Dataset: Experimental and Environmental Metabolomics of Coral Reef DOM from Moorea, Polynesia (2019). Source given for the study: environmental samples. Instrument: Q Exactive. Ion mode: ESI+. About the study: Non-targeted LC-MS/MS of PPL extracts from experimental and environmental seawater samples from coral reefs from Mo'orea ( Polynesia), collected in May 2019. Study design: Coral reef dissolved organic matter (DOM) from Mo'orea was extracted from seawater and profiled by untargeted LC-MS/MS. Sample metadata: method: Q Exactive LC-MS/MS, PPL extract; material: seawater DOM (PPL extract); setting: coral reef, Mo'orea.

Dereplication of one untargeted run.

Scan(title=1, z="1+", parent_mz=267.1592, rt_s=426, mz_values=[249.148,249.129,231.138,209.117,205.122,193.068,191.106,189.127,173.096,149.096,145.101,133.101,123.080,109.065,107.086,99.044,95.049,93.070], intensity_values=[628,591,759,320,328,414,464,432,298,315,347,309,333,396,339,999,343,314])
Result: Composition C15H23O4+; not identified further. (p = 1.00).
Assigned peaks: 249.148 C15H21O3+ loss of H2O; 231.138 C15H19O2+ loss of 2 H2O; 209.117 C12H17O3+ loss of C3H6O; 205.122 C13H17O2+ loss of C2H6O2; 191.106 C12H15O2+ loss of C3H8O2; 189.127 C13H17O+ loss of C2H6O3; 173.096 C12H13O+ loss of C3H10O3; 145.101 C11H13+; 109.065 C7H9O+; 107.086 C8H11+; 99.044 C5H7O2+; 95.049 C6H7O+; 93.070 C7H9+

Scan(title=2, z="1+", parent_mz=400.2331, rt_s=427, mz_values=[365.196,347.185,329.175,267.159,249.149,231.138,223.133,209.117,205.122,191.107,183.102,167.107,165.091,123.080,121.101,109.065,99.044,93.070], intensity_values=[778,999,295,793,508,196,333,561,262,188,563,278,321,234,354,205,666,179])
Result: Likely formula C20H30O7 ([M+NH4]+, ion C20H34NO7+). (p = 0.97).
Assigned peaks: 365.196 C20H29O6+ loss of H2O + NH3; 347.185 C20H27O5+ loss of 2 H2O + NH3; 329.175 C20H25O4+ loss of H9NO3; 267.159 C15H23O4+; 249.149 C15H21O3+; 223.133 C13H19O3+; 209.117 C12H17O3+; 205.122 C13H17O2+; 191.107 C12H15O2+; 183.102 C10H15O3+; 167.107 C10H15O2+; 165.091 C10H13O2+; 109.065 C7H9O+; 99.044 C5H7O2+; 93.070 C7H9+

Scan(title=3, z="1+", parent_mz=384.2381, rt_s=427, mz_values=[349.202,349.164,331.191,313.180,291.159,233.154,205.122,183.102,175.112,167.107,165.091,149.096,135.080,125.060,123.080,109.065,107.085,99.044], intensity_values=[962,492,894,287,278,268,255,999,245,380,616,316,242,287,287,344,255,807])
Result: Likely formula C20H30O6 ([M+NH4]+, ion C20H34NO6+). (p = 0.96).
Assigned peaks: 349.202 C20H29O5+ loss of H2O + NH3; 331.191 C20H27O4+ loss of 2 H2O + NH3; 313.180 C20H25O3+ loss of H9NO3; 291.159 C17H23O4+ loss of C3H11NO2; 233.154 C15H21O2+; 205.122 C13H17O2+; 183.102 C10H15O3+; 175.112 C12H15O+; 167.107 C10H15O2+; 165.091 C10H13O2+; 125.060 C7H9O2+; 109.065 C7H9O+; 107.085 C8H11+; 99.044 C5H7O2+
